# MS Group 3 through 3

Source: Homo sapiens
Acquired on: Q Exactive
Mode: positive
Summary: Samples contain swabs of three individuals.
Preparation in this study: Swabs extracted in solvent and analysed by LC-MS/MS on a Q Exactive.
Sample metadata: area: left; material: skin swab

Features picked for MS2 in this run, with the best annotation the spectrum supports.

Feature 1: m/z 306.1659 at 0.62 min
Dominant (>25%)	147.0764 [C5H11N2O3+],175.0713 [C6H11N2O4+],86.0970 [C5H12N+],132.1020 [C6H14NO2+],219.1339 [C9H19N2O4+],102.0554 [C4H8NO2+],129.0660 [C5H9N2O2+]
Intermediate (5-25%)	173.1285 [C8H17N2O2+],288.1552 [C12H22N3O5+],84.0450 [C4H6NO+],229.1181 [C10H17N2O4+],183.1130 [C9H15N2O2+],201.1234 [C9H17N2O3+],157.0608 [C6H9N2O3+],176.0751,220.1376,192.0767 [C9H10N3O2+],148.0804,101.0714 [C4H9N2O+]
Minor (<5%)	155.1179 [C8H15N2O+],112.0760 [C6H10NO+],133.1056,87.1002,270.1450 [C12H20N3O4+],275.0999,169.0859,120.0811,289.1579
ID: Ion C12H24N3O6+, likely [M+H]+ of C12H23N3O6; structure open. Likely class: Polypeptides. Confidence 0.98.
Ranked candidates for C12H23N3O6 [M+H]+: 0.49 Ser-Ser-Leu, CC(C)CC(NC(=O)C(CO)NC(=O)C(N)CO)C(=O)O; 0.10 Ser-Ser-Ile, CCC(C)C(NC(=O)C(CO)NC(=O)C(N)CO)C(=O)O; 0.41 something else

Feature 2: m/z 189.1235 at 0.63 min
Dominant (>25%)	86.0970 [C5H12N+],132.1020 [C6H14NO2+],143.1180 [C7H15N2O+]
Intermediate (5-25%)	87.0446 [C4H7O2+],115.0393 [C5H7O3+],75.0560 [C2H7N2O+],87.1002,100.0398 [C4H6NO2+],144.0655 [C6H10NO3+],133.1056,121.9664,105.9634,144.1216
Minor (<5%)	189.1233 [C8H17N2O3+ (precursor)],102.0554,146.0449,98.0606,76.0399,103.0546,107.0495,131.0493,172.0965,121.0399,171.1126,144.1036,86.0607,149.9529,84.0813
ID: Ion C8H17N2O3+, likely [M+H]+ of C8H16N2O3; structure open. Likely class: Carboxylic acids and derivatives. Confidence 0.94.
Ranked candidates for C8H16N2O3 [M+H]+: 0.15 Gly-Ile, CCC(C)C(NC(=O)CN)C(=O)O; 0.12 Gly-Leu, CC(C)CC(NC(=O)CN)C(=O)O; 0.73 something else

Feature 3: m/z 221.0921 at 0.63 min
Dominant (>25%)	175.0866 [C10H11N2O+],120.0810 [C8H10N+],158.0600 [C10H8NO+],176.1182,221.0921 [C11H13N2O3+ (precursor)],95.0609 [C5H7N2+]
Intermediate (5-25%)	130.0652 [C9H8N+],176.0898,177.1218,90.0555 [C3H8NO2+],157.0760 [C10H9N2+],94.0656 [C6H8N+],132.0445 [C8H6NO+],82.0657 [C5H8N+]
Minor (<5%)	139.0503 [C6H7N2O2+],159.0636,204.0651,96.0641,132.0809,202.1073,86.0970,133.1058,174.1322,205.0597,132.1017,87.1003,176.0704,131.0687
ID: Ion C11H13N2O3+, likely [M+H]+ of C11H12N2O3; structure open. Confidence 0.96.
Ranked candidates for C11H12N2O3 [M+H]+: 0.33 Oxindolylalanine, NC(CC1C(=O)Nc2ccccc21)C(=O)O; 0.03 O=C(O)C1CC2c3ccccc3NOC2N1; 0.64 something else

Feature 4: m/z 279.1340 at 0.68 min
Dominant (>25%)	136.0758 [C8H10NO+],116.0709 [C5H10NO2+]
Intermediate (5-25%)	115.0869,203.0816,233.0694,120.0811 [C8H10N+],221.0906,215.1388,251.0801,149.0234 [C8H5O3+],137.0794,219.0775,271.0126,119.0495 [C8H7O+],234.1159,176.0728,207.0537,139.0503,182.0810,262.1111
Minor (<5%)	163.0277,91.0547 [C7H7+],263.1082,121.0398,117.0744,261.1249,189.0434,86.0971 [C5H12N+]
ID: [M+H]+ of C14H18N2O4. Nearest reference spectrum tyrosyl-proline, c1(O)ccc(CC(N)C(=O)N2CCCC2C(=O)O)cc1; the fit is partial, so an isomer is as likely. (Carboxylic acids and derivatives)

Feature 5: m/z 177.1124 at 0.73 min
Dominant (>25%)	97.0653 [C6H9O+],141.0910 [C8H13O2+]
Intermediate (5-25%)	119.0494,123.0806,98.0686,81.0705 [C6H9+],95.0860 [C7H11+],142.0945,136.0758,91.0547 [C7H7+]
Minor (<5%)	160.0504,147.0438,128.9509,149.0123,146.9610,159.0771,172.9523,79.0549,84.0814,160.0756,137.0598,105.0390,133.0649,113.0712,95.0496,105.0703,116.1072,114.0917
ID: Ion C8H17O4+, likely [M+H]+ of C8H16O4; structure open. Confidence 0.97.
Ranked candidates for C8H16O4 [M+H]+: 0.18 CC(O)C1(O)CCC(O)OC1C (in silico); 0.04 2,3-Dihydropyrenophorolic acid, CC(O)CCC(O)CCC(=O)O; 0.78 something else

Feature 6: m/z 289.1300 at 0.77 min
Dominant (>25%)	289.1295 [C14H17N4O3+ (precursor)],230.0811 [C13H12NO3+]
Intermediate (5-25%)	257.1107,212.0706 [C13H10NO2+],231.0847,271.1187 [C14H15N4O2+],86.0970 [C5H12N+],116.0709 [C5H10NO2+],139.0392 [C7H7O3+]
Minor (<5%)	233.0917 [C12H13N2O3+],159.0771 [C6H11N2O3+],259.1077,123.0443 [C7H7O2+],131.0815 [C5H11N2O2+],115.0868 [C5H11N2O+],132.1019,135.0441 [C8H7O2+],214.1051,176.1182 [C10H14N3+],272.1600,203.0815 [C11H11N2O2+],213.0745,258.1141,174.0903,84.0814,113.0713,111.0443,151.0391
ID: The ion is C14H17N4O3+. Confidence 0.93.

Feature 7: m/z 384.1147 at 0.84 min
Dominant (>25%)	252.0726
Intermediate (5-25%)	140.0681,234.0617,253.0749,162.0775 [C7H8N5+],136.0617,110.0729,206.0673,305.1568,188.0568 [C8H6N5O+],252.0482
Minor (<5%)	192.0521 [C7H6N5O2+],338.1769,120.0824,301.1240,294.1853,252.0371,203.0260,139.0517,156.0780,166.0872,234.1270,121.0409,85.0296,234.0406,208.9893,184.0757,86.0976
ID: Tentative: S-N6-succinyladenosine (C14H17N5O8, [M+H]+), O=C(O)CC(Nc1ncnc2c1ncn2C1OC(CO)C(O)C1O)C(=O)O, or a close isomer. (Nucleosides, nucleotides, and analogues / Purine nucleosides)

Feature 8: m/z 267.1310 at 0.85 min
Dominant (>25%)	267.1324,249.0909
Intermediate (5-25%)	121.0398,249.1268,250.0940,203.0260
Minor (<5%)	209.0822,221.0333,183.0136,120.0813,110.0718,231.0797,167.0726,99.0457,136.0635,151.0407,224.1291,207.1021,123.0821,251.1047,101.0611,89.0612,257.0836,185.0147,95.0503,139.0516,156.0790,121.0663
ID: Unassigned.

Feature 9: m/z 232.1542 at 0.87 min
Dominant (>25%)	86.0970 [C5H12N+],85.0290 [C4H5O2+],232.1545 [C11H22NO4+ (precursor)]
Intermediate (5-25%)	87.1003,173.0808 [C8H13O4+],132.1021 [C6H14NO2+],132.0292 [C4H6NO4+],86.0606 [C4H8NO+],188.1316,97.0653 [C6H9O+],86.0323,214.1438 [C11H20NO3+],95.0507
Minor (<5%)	81.0713,99.0444 [C5H7O2+],199.0963,174.1148,140.1090,185.1676,84.0460,99.0820,186.1513,144.1039,113.0615,84.0822,118.0878,146.0466,187.1466
ID: The ion is C11H22NO4+. Confidence 1.00.

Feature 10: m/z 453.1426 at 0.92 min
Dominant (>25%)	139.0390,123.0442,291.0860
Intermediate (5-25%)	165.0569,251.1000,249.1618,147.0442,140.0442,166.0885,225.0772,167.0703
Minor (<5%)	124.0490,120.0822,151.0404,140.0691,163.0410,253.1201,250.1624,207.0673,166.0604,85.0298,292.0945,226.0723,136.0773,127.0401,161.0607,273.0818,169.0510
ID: Not annotated.

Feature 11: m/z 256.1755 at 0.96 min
Dominant (>25%)	89.0602 [C4H9O2+],239.1487 [C10H23O6+],133.0860 [C6H13O3+]
Intermediate (5-25%)	240.1521,177.1121 [C8H17O4+],151.0964 [C6H15O4+],90.0635,134.0892
Minor (<5%)	195.1230 [C8H19O5+],123.1170 [C9H15+],107.0705,140.0682,165.1022,81.0704,84.0814,87.0445,241.1543,211.1079,178.1146,109.0653,203.0225,99.0445
ID: pentaethylene glycol, OCCOCCOCCOCCOCCO; C10H22O6, [M+NH4]+. No standard was run. Likely class: Organooxygen compounds. Confidence 0.91.
Ranked candidates for C10H22O6 [M+NH4]+: 0.91 pentaethylene glycol, OCCOCCOCCOCCOCCO; 0.09 something else

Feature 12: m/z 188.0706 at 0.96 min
Dominant (>25%)	146.0600 [C9H8NO+],188.0705 [C11H10NO2+ (precursor)],126.0915
Intermediate (5-25%)	118.0653 [C8H8N+],144.0808 [C10H10N+],147.0634,128.0707,81.0704,98.0969,141.0910,170.0601 [C11H8NO+],86.0970,127.0949,83.0861,109.0651
Minor (<5%)	121.9664,132.1019,99.0808,144.1014,127.0754,82.0657,111.0445,100.0398,143.1176,123.0807,100.0761,97.0652,145.0844
ID: The ion is C11H10NO2+. Confidence 1.00.

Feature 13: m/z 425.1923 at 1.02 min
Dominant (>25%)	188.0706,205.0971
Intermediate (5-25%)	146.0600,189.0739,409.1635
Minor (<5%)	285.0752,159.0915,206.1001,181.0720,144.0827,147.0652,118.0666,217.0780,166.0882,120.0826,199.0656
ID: No annotation.

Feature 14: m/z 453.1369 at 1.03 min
Dominant (>25%)	139.0390 [C7H7O3+],123.0443 [C7H7O2+],188.0706,291.0864 [C15H15O6+]
Intermediate (5-25%)	165.0546 [C9H9O3+],227.0788,147.0442 [C9H7O2+],140.0422,251.1044,261.1315,205.1005,189.0767,146.0601,207.0680,120.0822
Minor (<5%)	181.0745,151.0407,292.0940,124.0490,181.0520,85.0295,249.0623,166.0878,177.1037,119.0499,163.0406,166.0603,189.0599
ID: Ion C21H25O11+, likely [M+H]+ of C21H24O11; structure open. Likely class: Flavonoids. Confidence 0.96.
Ranked candidates for C21H24O11 [M+H]+: 0.50 Catechin 7-O-glucopyranoside, OCC1OC(Oc2cc(O)c3c(c2)OC(c2ccc(O)c(O)c2)C(O)C3)C(O)C(O)C1O; 0.17 Catechin-5-O-glucoside, OCC1OC(Oc2cc(O)cc3c2CC(O)C(c2ccc(O)c(O)c2)O3)C(O)C(O)C1O; 0.07 Catechin 4'-O-glucopyranoside, OCC1OC(Oc2ccc(C3Oc4cc(O)cc(O)c4CC3O)cc2O)C(O)C(O)C1O; 0.05 Catechin 3'-glucoside, OCC1OC(Oc2cc(C3Oc4cc(O)cc(O)c4CC3O)ccc2O)C(O)C(O)C1O; 0.21 something else

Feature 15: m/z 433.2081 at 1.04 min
Dominant (>25%)	188.0706 [C11H10NO2+],205.0971 [C11H13N2O2+]
Intermediate (5-25%)	146.0600 [C9H8NO+],189.0740
Minor (<5%)	206.1006,144.0807,159.0917,147.0637,118.0653,132.0809,169.0859
ID: Ion C21H29N4O6+, likely [M+H]+ of C21H28N4O6; structure open. Confidence 0.98.

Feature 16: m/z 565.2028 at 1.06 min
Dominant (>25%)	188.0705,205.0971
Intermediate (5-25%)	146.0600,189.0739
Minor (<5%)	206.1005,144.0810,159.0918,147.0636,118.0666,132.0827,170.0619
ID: Unassigned.

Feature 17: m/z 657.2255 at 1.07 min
Dominant (>25%)	188.0705 [C11H10NO2+],205.0971 [C11H13N2O2+]
Intermediate (5-25%)	146.0600 [C9H8NO+],189.0740,206.1003
Minor (<5%)	139.0388,188.0474,144.0824,291.0922,277.0638,159.0936,147.0649,118.0663,485.3608,132.0827
ID: C34H36F3N2O6S+ fits the precursor and fragments; [M+H]+ of C34H35F3N2O6S. Structure not assigned.

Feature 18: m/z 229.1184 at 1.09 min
Dominant (>25%)	183.1128 [C9H15N2O2+],84.0450 [C4H6NO+],118.0865 [C5H12NO2+],116.0709 [C5H10NO2+]
Intermediate (5-25%)	86.0970 [C5H12N+],229.1186 [C10H17N2O4+ (precursor)],184.1163,138.0914 [C8H12NO+],155.1178 [C8H15N2O+]
Minor (<5%)	119.0900,114.0916,115.0949,85.0482,211.1078 [C10H15N2O3+],169.0859,151.0754,117.0743,87.1002
ID: Formula C10H16N2O4, ion [M+H]+. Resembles Pyroglutamylvaline (CC(C)C(NC(=O)C1CCC(=O)N1)C(=O)O) but not peak for peak; possibly an isomer. Compound class: Carboxylic acids and derivatives.

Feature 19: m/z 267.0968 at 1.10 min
Dominant (>25%)	249.0869 [C12H13N2O4+]
Intermediate (5-25%)	166.0863 [C9H12NO2+],120.0810 [C8H10N+],250.0898,121.0399 [C6H5N2O+],267.0984 [C12H15N2O5+ (precursor)],207.0991,231.0768 [C12H11N2O3+],249.0633
Minor (<5%)	221.1289,257.0808,249.0511,99.0455,167.0915,85.0661,251.0984,95.0506,84.0457,232.0831,122.0443,262.9719,143.1077,129.0557,113.9646
ID: The ion is C12H15N2O5+. Confidence 0.99.

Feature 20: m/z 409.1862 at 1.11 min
Dominant (>25%)	188.0706 [C11H10NO2+],181.0719,205.0971 [C11H13N2O2+]
Intermediate (5-25%)	146.0601 [C9H8NO+],189.0740
Minor (<5%)	182.0757,206.1004,144.0809 [C10H10N+],159.0916 [C10H11N2+],183.0989,147.0634,118.0653 [C8H8N+],132.0810 [C9H10N+],124.0511,229.1189,183.1130,216.9907,142.0614 [C5H8N3O2+]
ID: Tentative: Tryptophan (C11H12N2O2, [2M+H]+), NC(Cc1c[nH]c2ccccc12)C(=O)O, or a close isomer. Belongs to Indoles and derivatives.

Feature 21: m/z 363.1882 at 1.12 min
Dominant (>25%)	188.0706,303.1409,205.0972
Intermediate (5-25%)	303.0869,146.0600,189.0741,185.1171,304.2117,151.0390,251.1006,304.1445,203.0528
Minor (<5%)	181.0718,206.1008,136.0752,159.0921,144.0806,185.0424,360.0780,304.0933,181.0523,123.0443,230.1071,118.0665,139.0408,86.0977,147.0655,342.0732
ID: Not annotated.

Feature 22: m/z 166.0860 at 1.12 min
Dominant (>25%)	120.0810 [C8H10N+]
Intermediate (5-25%)	84.9603,149.0598 [C9H9O2+],125.0599 [C7H9O2+],121.0844,109.0651 [C7H9O+],107.0859 [C8H11+],121.0650 [C8H9O+],166.0859 [C9H12NO2+ (precursor)],85.0653 [C5H9O+],93.0703 [C7H9+]
Minor (<5%)	103.0546 [C8H7+],149.0960,123.0807,121.1014,125.0963,79.0548,107.0495,97.0652,102.9707,81.0705,131.0493,139.0754,131.0857,95.0861,111.0807,91.0547,95.0496
ID: The ion is C9H12NO2+. Possibly formed in the source. Confidence 1.00.
